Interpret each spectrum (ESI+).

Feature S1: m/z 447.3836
> [411.361, 100] (C29H47O+ (2 H2O lost))
> [429.370, 70] (C29H49O2+ (H2O lost))
> [430.376, 48]
> [393.352, 43] (C29H45+ (3 H2O lost))
> [412.365, 24]
> [431.349, 20] (C28H47O3+ (CH4 lost))
> [431.320, 17]
> [413.339, 16] (C28H45O2+ (CH6O lost))
> [394.355, 13]
> [191.179, 11]
> [413.309, 10]
> [412.327, 9]
> [203.180, 8]
> [447.382, 8] (C29H51O3+ (precursor))
Result: Ion formula C29H51O3+; adduct and structure open. Likely class: Steroids and steroid derivatives. RT 11.0 min.

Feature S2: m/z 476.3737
> [399.325, 100] (C27H43O2+ (C2H7NO2 lost))
> [191.179, 41]
> [400.327, 19]
> [459.345, 15] (C29H47O4+ (NH3 lost))
> [209.153, 15] (C13H21O2+)
> [441.370, 11]
> [476.374, 11] (C29H50NO4+ (precursor))
> [441.337, 8] (C29H45O3+ (H2O + NH3 lost))
> [207.137, 5] (C13H19O2+)
> [195.137, 5] (C12H19O2+)
> [458.367, 4]
> [423.361, 4]
> [95.085, 4]
> [205.194, 3]
Result: Likely formula C29H46O4 ([M+NH4]+, ion C29H50NO4+). RT 11.1 min.
Chance of each structure for C29H46O4 [M+NH4]+: Cabraleahydroxylactone acetate, CC(=O)OC1CCC2(C)C(CCC3(C)C2CCC2C(C4(C)CCC(=O)O4)CCC23C)C1(C)C, p=0.27 | other, p=0.73

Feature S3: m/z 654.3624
> [293.153, 100] (C20H21O2+)
> [311.162, 86] (C20H23O3+)
> [107.049, 84] (C7H7O+)
> [149.095, 57] (C10H13O+)
> [265.157, 41] (C19H21O+)
> [393.205, 32] (C25H29O4+)
> [283.169, 23] (C19H23O2+)
> [247.146, 22] (C19H19+)
> [577.313, 20] (C35H45O7+ (C2H7NO2 lost))
> [223.112, 19] (C16H15O+)
> [353.176, 19]
> [83.049, 18] (C5H7O+)
> [197.097, 18] (C14H13O+)
> [537.292, 15]
Result: Likely formula C37H48O9 ([M+NH4]+, ion C37H52NO9+). Likely class: Prenol lipids. RT 11.1 min.

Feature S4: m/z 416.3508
> [381.313, 100] (C27H41O+ (H2O + NH3 lost))
> [399.325, 80] (C27H43O2+ (NH3 lost))
> [227.126, 63]
> [171.064, 61]
> [297.257, 32] (C22H33+ (C5H13NO2 lost))
> [153.055, 20]
> [398.307, 19]
> [363.306, 19] (C27H39+ (2 H2O + NH3 lost))
> [259.207, 19] (C18H27O+ (C9H19NO lost))
> [397.314, 15]
> [207.175, 14] (C14H23O+)
> [382.315, 13]
> [121.099, 12]
> [179.143, 12] (C12H19O+)
Result: Likely formula C27H42O2 ([M+NH4]+, ion C27H46NO2+). RT 11.1 min.

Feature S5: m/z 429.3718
> [411.361, 100] (C29H47O+ (H2O lost))
> [429.371, 40] (C29H49O2+ (precursor))
> [393.351, 32] (C29H45+ (2 H2O lost))
> [412.363, 22]
> [383.366, 12] (C28H47+ (CH2O2 lost))
> [95.085, 12] (C7H11+)
> [177.128, 11] (C12H17O+)
> [189.126, 11] (C13H17O+)
> [413.300, 10]
> [133.101, 8] (C10H13+)
> [147.116, 8] (C11H15+)
> [109.101, 8] (C8H13+)
> [394.349, 7]
> [159.118, 7] (C12H15+)
Result: Ion formula C29H49O2+; adduct and structure open. RT 11.1 min.

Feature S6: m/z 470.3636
> [453.336, 100] (C30H45O3+ (NH3 lost))
> [435.325, 28] (C30H43O2+ (H2O + NH3 lost))
> [454.340, 24]
> [436.328, 7]
> [470.364, 6] (C30H48NO3+ (precursor))
> [201.164, 5] (C15H21+)
> [247.167, 4] (C16H23O2+)
> [187.148, 4] (C14H19+)
> [205.157, 4]
> [451.356, 3]
> [159.117, 3]
> [229.159, 3]
> [411.327, 3]
> [233.151, 3]
Result: Ion formula C30H48NO3+; adduct and structure open. RT 11.2 min.

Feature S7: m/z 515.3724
> [455.350, 100] (C30H47O3+ (C2H4O2 lost))
> [515.370, 64] (C32H51O5+ (precursor))
> [481.366, 44]
> [437.339, 25] (C30H45O2+ (C2H6O3 lost))
> [421.344, 24] (C30H45O+ (C2H6O4 lost))
> [109.101, 20] (C8H13+)
> [497.355, 18]
> [439.350, 16]
> [189.161, 16]
> [456.355, 15]
> [419.327, 15] (C30H43O+ (C2H8O4 lost))
> [438.347, 15]
> [161.133, 14]
> [399.286, 14] (C26H39O3+ (C6H12O2 lost))
Result: Ion formula C32H51O5+; adduct and structure open. RT 11.2 min.

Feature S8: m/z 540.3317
> [279.173, 100] (C20H23O+)
> [297.184, 30] (C20H25O2+)
> [149.096, 27] (C10H13O+)
> [269.188, 24] (C19H25O+)
> [237.127, 17] (C17H17O+)
> [107.049, 15] (C7H7O+)
> [280.176, 15]
> [523.305, 15] (C32H43O6+ (NH3 lost))
> [251.179, 12] (C19H23+)
> [209.131, 8] (C16H17+)
> [197.095, 6] (C14H13O+)
> [195.117, 5] (C15H15+)
> [177.091, 4]
> [298.190, 4]
Result: Likely formula C32H42O6 ([M+NH4]+, ion C32H46NO6+). Likely class: Prenol lipids. RT 11.2 min.

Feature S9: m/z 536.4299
> [501.393, 100] (C32H53O4+ (H2O + NH3 lost))
> [217.194, 100] (C16H25+)
> [191.179, 94]
> [467.389, 91]
> [109.100, 64] (C8H13+)
> [189.164, 63]
> [403.318, 59] (C26H43O3+ (C6H15NO2 lost))
> [407.365, 56] (C30H47+ (C2H11NO5 lost))
> [441.372, 47] (C30H49O2+ (C2H9NO3 lost))
> [325.287, 42]
> [203.178, 39]
> [135.116, 36]
> [519.404, 35] (C32H55O5+ (NH3 lost))
> [385.309, 35]
Result: Ion formula C32H58NO5+; adduct and structure open. Likely class: Prenol lipids. RT 11.3 min.

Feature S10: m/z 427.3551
> [427.356, 100] (C29H47O2+ (precursor))
> [409.346, 21] (C29H45O+ (H2O lost))
> [219.173, 14] (C15H23O+)
> [191.178, 11]
> [205.158, 9] (C14H21O+)
> [133.102, 6] (C10H13+)
> [411.331, 6]
> [135.118, 5]
> [411.171, 5]
> [189.164, 4]
> [203.182, 4]
> [410.347, 4]
> [95.085, 3] (C7H11+)
> [163.149, 3]
Result: Likely formula C29H46O2 ([M+H]+, ion C29H47O2+). Likely class: Prenol lipids. RT 11.3 min.

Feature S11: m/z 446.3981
> [429.372, 100] (C29H49O2+ (NH3 lost))
> [411.361, 61] (C29H47O+ (H2O + NH3 lost))
> [430.374, 24]
> [191.179, 21]
> [412.365, 14]
> [203.180, 11]
> [221.190, 6] (C15H25O+)
> [393.349, 5] (C29H45+ (2 H2O + NH3 lost))
> [189.161, 4]
> [163.149, 4]
> [95.084, 4]
> [428.357, 4]
> [217.193, 3]
> [207.176, 3]
Result: Ion formula C29H52NO2+; adduct and structure open. RT 11.3 min.

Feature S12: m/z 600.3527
> [295.168, 100] (C20H23O2+)
> [267.173, 48] (C19H23O+)
> [151.111, 40] (C10H15O+)
> [277.157, 25] (C20H21O+)
> [313.178, 17] (C20H25O3+)
> [296.173, 13]
> [225.126, 12] (C16H17O+)
> [249.163, 10] (C19H21+)
> [253.121, 10] (C17H17O2+)
> [239.105, 9] (C16H15O2+)
> [171.116, 9] (C13H15+)
> [237.127, 9] (C17H17O+)
> [95.050, 8] (C6H7O+)
> [227.105, 8] (C15H15O2+)
Result: Likely formula C34H46O8 ([M+NH4]+, ion C34H50NO8+). Likely class: Prenol lipids. RT 11.3 min.

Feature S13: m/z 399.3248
> [399.324, 100] (C27H43O2+ (precursor))
> [381.315, 71] (C27H41O+ (H2O lost))
> [177.164, 33] (C13H21+)
> [203.178, 18]
> [382.317, 17]
> [205.194, 14] (C15H25+ (C12H18O2 lost))
> [95.085, 13] (C7H11+)
> [363.304, 11] (C27H39+ (2 H2O lost))
> [271.206, 10] (C19H27O+ (C8H16O lost))
> [191.180, 10]
> [191.144, 10] (C13H19O+)
> [189.164, 9]
> [109.102, 9] (C8H13+)
> [163.147, 7]
Result: Ion formula C27H43O2+; adduct and structure open. RT 11.3 min.

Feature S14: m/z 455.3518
> [455.351, 100] (C30H47O3+ (precursor))
> [437.340, 45] (C30H45O2+ (H2O lost))
> [419.329, 13] (C30H43O+ (2 H2O lost))
> [397.307, 12] (C27H41O2+ (C3H6O lost))
> [438.340, 11]
> [421.344, 8]
> [109.102, 6] (C8H13+)
> [121.101, 6]
> [439.321, 5] (C29H43O3+ (CH4 lost))
> [147.118, 5] (C11H15+)
> [135.116, 5]
> [95.085, 4] (C7H11+)
> [203.143, 4] (C14H19O+)
> [217.159, 4] (C15H21O+)
Result: Ion formula C30H47O3+; adduct and structure open. RT 11.4 min.

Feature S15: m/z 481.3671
> [481.366, 100] (C32H49O3+ (precursor))
> [421.345, 17] (C30H45O+ (C2H4O2 lost))
> [109.101, 11] (C8H13+)
> [463.357, 6] (C32H47O2+ (H2O lost))
> [217.194, 6] (C16H25+)
> [422.350, 3]
> [203.142, 3] (C14H19O+)
> [175.147, 3] (C13H19+)
> [187.149, 2] (C14H19+)
> [403.336, 2] (C30H43+ (C2H6O3 lost))
> [121.101, 2]
> [189.163, 2]
> [295.167, 2] (C20H23O2+ (C12H26O lost))
> [149.131, 2]
Result: Ion formula C32H49O3+; adduct and structure open. RT 11.5 min.

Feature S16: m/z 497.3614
> [497.361, 100] (C32H49O4+ (precursor))
> [437.341, 51] (C30H45O2+ (C2H4O2 lost))
> [479.351, 17] (C32H47O3+ (H2O lost))
> [419.329, 14] (C30H43O+ (C2H6O3 lost))
> [308.187, 12]
> [438.347, 12]
> [403.335, 9] (C30H43+ (C2H6O4 lost))
> [161.131, 9]
> [361.289, 7] (C27H37+ (C5H12O4 lost))
> [234.108, 7]
> [439.318, 7] (C29H43O3+ (C3H6O lost))
> [187.148, 7] (C14H19+)
> [173.129, 7]
> [463.355, 7]
Result: Ion formula C32H49O4+; adduct and structure open. RT 11.5 min.

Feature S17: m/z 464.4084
> [464.408, 100] (C29H54NO3+ (precursor))
> [429.370, 100] (C29H49O2+ (H2O + NH3 lost))
> [191.180, 46]
> [205.193, 27] (C15H25+)
> [430.378, 18]
> [446.399, 15] (C29H52NO2+ (H2O lost))
> [177.164, 11] (C13H21+)
> [225.183, 9] (C14H25O2+)
> [95.086, 8] (C7H11+)
> [135.116, 8]
> [447.340, 8]
> [149.131, 7]
> [109.100, 7] (C8H13+)
> [237.183, 7] (C15H25O2+)
Result: Ion formula C29H54NO3+; adduct and structure open. RT 11.5 min.

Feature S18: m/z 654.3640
> [311.162, 100] (C20H23O3+)
> [293.152, 50] (C20H21O2+)
> [107.049, 27] (C7H7O+)
> [265.157, 25] (C19H21O+)
> [149.096, 23] (C10H13O+)
> [577.314, 20] (C35H45O7+ (C2H7NO2 lost))
> [283.168, 20] (C19H23O2+)
> [161.096, 17] (C11H13O+)
> [275.140, 12] (C20H19O+)
> [312.165, 11]
> [247.147, 10] (C19H19+)
> [227.106, 9] (C15H15O2+)
> [189.091, 9] (C12H13O2+)
> [237.163, 8] (C18H21+)
Result: Likely formula C37H48O9 ([M+NH4]+, ion C37H52NO9+). Likely class: Prenol lipids. RT 11.5 min.

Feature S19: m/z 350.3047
> [333.277, 100] (C22H37O2+ (NH3 lost))
> [273.255, 46] (C20H33+ (C2H7NO2 lost))
> [137.132, 31] (C10H17+)
> [151.147, 19] (C11H19+ (C11H21NO2 lost))
> [195.138, 18] (C12H19O2+ (C10H21N lost))
> [109.101, 18] (C8H13+)
> [95.086, 17] (C7H11+)
> [209.155, 15] (C13H21O2+ (C9H19N lost))
> [315.268, 15] (C22H35O+ (H2O + NH3 lost))
> [334.282, 14]
> [123.119, 11]
> [223.171, 11] (C14H23O2+ (C8H17N lost))
> [219.207, 10]
> [167.108, 10] (C10H15O2+ (C12H25N lost))
Result: Ion formula C22H40NO2+; adduct and structure open. RT 11.6 min.

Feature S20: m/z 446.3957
> [411.360, 100] (C29H47O+ (H2O + NH3 lost))
> [429.371, 84] (C29H49O2+ (NH3 lost))
> [177.164, 63] (C13H21+)
> [430.372, 28]
> [189.163, 28]
> [393.349, 27] (C29H45+ (2 H2O + NH3 lost))
> [217.194, 21] (C16H25+)
> [412.365, 20]
> [203.179, 17]
> [191.179, 16]
> [149.132, 11]
> [109.102, 11] (C8H13+)
> [428.353, 10]
> [195.174, 9] (C13H23O+)
Result: Ion formula C29H52NO2+; adduct and structure open. RT 11.7 min.

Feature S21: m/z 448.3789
> [430.367, 100] (C28H48NO2+ (H2O lost))
> [448.378, 55] (C28H50NO3+ (precursor))
> [431.369, 24]
> [413.336, 4] (C28H45O2+ (H2O + NH3 lost))
> [412.362, 4]
> [431.321, 2]
Result: Ion formula C28H50NO3+; adduct and structure open. RT 11.7 min.

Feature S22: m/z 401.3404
> [383.329, 100] (C27H43O+ (H2O lost))
> [207.174, 81] (C14H23O+ (C13H22O lost))
> [401.340, 73] (C27H45O2+ (precursor))
> [191.181, 64]
> [175.147, 56] (C13H19+)
> [163.148, 40]
> [365.319, 38] (C27H41+ (2 H2O lost))
> [203.180, 31]
> [161.135, 30]
> [193.158, 25] (C13H21O+)
> [189.164, 25]
> [366.326, 21]
> [149.132, 20]
> [384.334, 20]
Result: Ion formula C27H45O2+; adduct and structure open. RT 11.8 min.

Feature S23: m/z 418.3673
> [401.339, 100] (C27H45O2+ (NH3 lost))
> [207.173, 73] (C14H23O+)
> [383.329, 66] (C27H43O+ (H2O + NH3 lost))
> [191.179, 34]
> [365.317, 26] (C27H41+ (2 H2O + NH3 lost))
> [402.344, 23]
> [187.147, 19] (C14H19+)
> [175.147, 17] (C13H19+)
> [193.158, 13] (C13H21O+)
> [384.336, 11]
> [163.148, 11]
> [208.177, 11]
> [189.162, 10]
> [159.115, 8] (C12H15+)
Result: Ion formula C27H48NO2+; adduct and structure open. RT 11.8 min.

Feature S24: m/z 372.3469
> [355.319, 100] (C22H43O3+ (NH3 lost))
> [337.307, 36] (C22H41O2+ (H2O + NH3 lost))
> [319.298, 24] (C22H39O+ (2 H2O + NH3 lost))
> [109.101, 15] (C8H13+)
> [356.324, 14]
> [95.085, 13] (C7H11+)
> [97.102, 10] (C7H13+)
> [123.116, 9]
> [291.303, 9] (C21H39+ (CH7NO3 lost))
> [309.311, 9] (C21H41O+ (CH5NO2 lost))
> [111.117, 8] (C8H15+)
> [83.087, 8] (C6H11+)
> [137.132, 8] (C10H17+)
> [125.133, 7] (C9H17+)
Result: Ion formula C22H46NO3+; adduct and structure open. RT 11.9 min.

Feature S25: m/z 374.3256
> [291.268, 100] (C20H35O+ (CH9NO3 lost))
> [273.256, 78] (C20H33+ (CH11NO4 lost))
> [135.118, 57]
> [323.292, 56]
> [149.132, 40]
> [95.086, 39] (C7H11+)
> [147.117, 38] (C11H15+)
> [109.102, 29] (C8H13+)
> [165.124, 28]
> [181.121, 23] (C11H17O2+ (C10H27NO2 lost))
> [123.117, 21]
> [111.116, 19] (C8H15+)
> [161.132, 19]
> [356.317, 19] (C21H42NO3+ (H2O lost))
Result: Ion formula C21H44NO4+; adduct and structure open. RT 11.9 min.

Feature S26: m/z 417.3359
> [399.323, 100] (C27H43O2+ (H2O lost))
> [417.332, 78] (C27H45O3+ (precursor))
> [383.330, 69]
> [205.195, 42] (C15H25+)
> [401.341, 29]
> [381.313, 28] (C27H41O+ (2 H2O lost))
> [149.132, 24]
> [400.322, 23]
> [365.319, 17]
> [109.100, 16] (C8H13+)
> [203.179, 15]
> [163.147, 15]
> [151.148, 14] (C11H19+)
> [382.316, 14]
Result: Ion formula C27H45O3+; adduct and structure open. RT 12.0 min.

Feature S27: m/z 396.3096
> [179.106, 100] (C11H15O2+)
> [379.282, 56] (C23H39O4+ (NH3 lost))
> [180.110, 9]
> [380.284, 9]
> [161.095, 8] (C11H13O+)
> [135.117, 8]
> [133.101, 5] (C10H13+)
> [197.116, 5] (C11H17O3+ (C12H25NO lost))
> [295.170, 4]
> [107.085, 2]
Result: Likely formula C23H38O4 ([M+NH4]+, ion C23H42NO4+). RT 12.0 min.
Chance of each structure for C23H38O4 [M+NH4]+: CCCCCCCCCCCC(=O)OC1CC(C)(C)C2=CC(=O)OC2(C)C1 (in silico), p=0.10 | CC(C)(C)CC(C)(C(=O)OC12CC3CC(C)(CC(C1)C(=O)O3)C2)C(C)(C)C, p=0.03 | other, p=0.87

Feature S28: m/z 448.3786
> [448.377, 100] (C28H50NO3+ (precursor))
> [431.353, 95] (C28H47O3+ (NH3 lost))
> [430.368, 72] (C28H48NO2+ (H2O lost))
> [413.340, 41] (C28H45O2+ (H2O + NH3 lost))
> [432.353, 20]
> [414.336, 10] (C27H44NO2+ (CH6O lost))
> [399.325, 8] (C27H43O2+ (CH7NO lost))
> [412.362, 8]
> [205.195, 7] (C15H25+)
> [191.176, 7]
> [95.086, 6] (C7H11+)
> [371.329, 6] (C26H43O+ (C2H7NO2 lost))
> [137.131, 5] (C10H17+)
> [273.257, 4] (C20H33+ (C8H17NO3 lost))
Result: Ion formula C28H50NO3+; adduct and structure open. RT 12.1 min.

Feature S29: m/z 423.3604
> [423.361, 100] (C30H47O+ (precursor))
> [405.350, 35] (C30H45+ (H2O lost))
> [191.180, 16]
> [109.101, 10] (C8H13+)
> [405.315, 9]
> [147.115, 9] (C11H15+)
> [149.135, 9]
> [137.131, 9] (C10H17+)
> [177.161, 9]
> [205.195, 8] (C15H25+)
> [203.177, 8]
> [121.099, 7]
> [406.350, 7]
> [243.209, 7] (C18H27+ (C12H20O lost))
Result: Ion formula C30H47O+; adduct and structure open. RT 12.2 min.

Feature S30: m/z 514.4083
> [419.352, 100] (C27H47O3+ (C2H9NO3 lost))
> [335.329, 61] (C23H43O+ (C6H13NO5 lost))
> [155.070, 60] (C8H11O3+)
> [317.318, 45] (C23H41+ (C6H15NO6 lost))
> [353.339, 45] (C23H45O2+ (C6H11NO4 lost))
> [461.361, 37] (C29H49O4+ (2 H2O + NH3 lost))
> [205.123, 23] (C13H17O2+)
> [420.353, 21]
> [497.363, 19]
> [437.338, 16]
> [177.162, 13] (C13H21+)
> [479.356, 9]
> [354.342, 9]
> [149.061, 9] (C9H9O2+)
Result: Likely formula C29H52O6 ([M+NH4]+, ion C29H56NO6+). RT 12.3 min.

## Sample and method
Source given for the study: eudicotyledons
Acquired on: Maxis II q-TOF
Study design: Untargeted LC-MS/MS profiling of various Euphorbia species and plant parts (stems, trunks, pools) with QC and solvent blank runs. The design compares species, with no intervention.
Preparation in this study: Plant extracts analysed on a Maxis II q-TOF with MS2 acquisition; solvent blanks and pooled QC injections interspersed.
Dataset: Various plant parts
